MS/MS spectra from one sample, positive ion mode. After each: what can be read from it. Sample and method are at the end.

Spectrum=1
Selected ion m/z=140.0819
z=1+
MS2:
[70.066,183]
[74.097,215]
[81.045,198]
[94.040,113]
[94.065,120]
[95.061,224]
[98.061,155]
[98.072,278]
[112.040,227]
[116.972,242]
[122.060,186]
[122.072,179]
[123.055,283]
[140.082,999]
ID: Ion C6H10N3O+, likely [M+H]+ of C6H9N3O; structure open. Elutes at 3.6 min.
Annotated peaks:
  70.066: C4H8N+ (C2H2N2O lost)
  81.045: C4H5N2+ (C2H5NO lost)
  94.040: C4H4N3+ (C2H6O lost)
  95.061: C5H7N2+ (CH3NO lost)
  98.061: C5H8NO+ (CH2N2 lost)
  98.072: C4H8N3+ (C2H2O lost)
  122.072: C6H8N3+ (H2O lost)
  123.055: C6H7N2O+ (NH3 lost)
  140.082: precursor
Ranked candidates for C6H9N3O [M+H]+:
  4-Amino-5-hydroxymethyl-2-methylpyrimidine, Cc1ncc(CO)c(=N)[nH]1 (0.32)
  histidinal, NC(C=O)Cc1c[nH]cn1 (0.12)
  1-(5-amino-3-methylimidazol-4-yl)ethanone, CC(=O)c1c(N)ncn1C (0.04)
  other (0.52)

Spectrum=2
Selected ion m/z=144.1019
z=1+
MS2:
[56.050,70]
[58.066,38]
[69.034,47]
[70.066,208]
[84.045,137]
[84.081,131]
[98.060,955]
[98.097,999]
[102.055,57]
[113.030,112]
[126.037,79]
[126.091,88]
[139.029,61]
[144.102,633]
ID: Ion formula C7H14NO2+; adduct and structure open. Elutes at 3.6 min.
Annotated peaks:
  56.050: C3H6N+ (C4H8O2 lost)
  69.034: C4H5O+ (C3H9NO lost)
  70.066: C4H8N+ (C3H6O2 lost)
  84.045: C4H6NO+ (C3H8O lost)
  84.081: C5H10N+ (C2H4O2 lost)
  98.060: C5H8NO+ (C2H6O lost)
  98.097: C6H12N+ (CH2O2 lost)
  102.055: C4H8NO2+ (C3H6 lost)
  126.091: C7H12NO+ (H2O lost)
  144.102: precursor

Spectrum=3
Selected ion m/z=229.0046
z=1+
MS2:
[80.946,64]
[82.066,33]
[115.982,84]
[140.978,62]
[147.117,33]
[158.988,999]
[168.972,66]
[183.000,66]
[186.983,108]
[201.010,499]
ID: Not annotated. Elutes at 3.6 min.

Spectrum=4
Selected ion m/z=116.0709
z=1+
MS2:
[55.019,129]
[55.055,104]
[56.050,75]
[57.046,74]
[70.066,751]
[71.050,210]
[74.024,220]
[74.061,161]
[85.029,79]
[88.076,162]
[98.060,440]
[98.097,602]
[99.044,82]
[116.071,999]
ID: Ion formula C5H10NO2+; adduct and structure open. Elutes at 3.6 min.
Annotated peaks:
  55.019: C3H3O+ (C2H7NO lost)
  55.055: C4H7+ (CH3NO2 lost)
  56.050: C3H6N+ (C2H4O2 lost)
  70.066: C4H8N+ (CH2O2 lost)
  71.050: C4H7O+ (CH3NO lost)
  74.024: C2H4NO2+ (C3H6 lost)
  74.061: C3H8NO+ (C2H2O lost)
  85.029: C4H5O2+ (CH5N lost)
  88.076: C4H10NO+ (CO lost)
  98.060: C5H8NO+ (H2O lost)
  99.044: C5H7O2+ (NH3 lost)
  116.071: precursor

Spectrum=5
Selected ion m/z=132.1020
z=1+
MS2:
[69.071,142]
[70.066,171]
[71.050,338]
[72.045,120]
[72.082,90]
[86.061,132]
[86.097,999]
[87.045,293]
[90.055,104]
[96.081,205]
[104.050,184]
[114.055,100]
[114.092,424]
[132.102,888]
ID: Ion C6H14NO2+, likely [M+H]+ of C6H13NO2; structure open. Likely class: Carboxylic acids and derivatives. Elutes at 3.6 min.
Annotated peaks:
  69.071: C5H9+ (CH5NO2 lost)
  70.066: C4H8N+ (C2H6O2 lost)
  71.050: C4H7O+ (C2H7NO lost)
  72.045: C3H6NO+ (C3H8O lost)
  72.082: C4H10N+ (C2H4O2 lost)
  86.061: C4H8NO+ (C2H6O lost)
  86.097: C5H12N+ (CH2O2 lost)
  87.045: C4H7O2+ (C2H7N lost)
  90.055: C3H8NO2+ (C3H6 lost)
  96.081: C6H10N+ (2 H2O lost)
  114.092: C6H12NO+ (H2O lost)
  132.102: precursor

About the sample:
Mass spectrometer: Q Exactive Plus
Preparation in this study: Compound spotted (50 uL, 10 uM), swabbed, extracted immediately in 50% ethanol; LC-MS on Q Exactive Plus, positive mode.
Material: carnitine standard
Run type: standard
Method: positive mode, Q Exactive Plus
Title: Swab revision data redo 11 22 2022 backup data
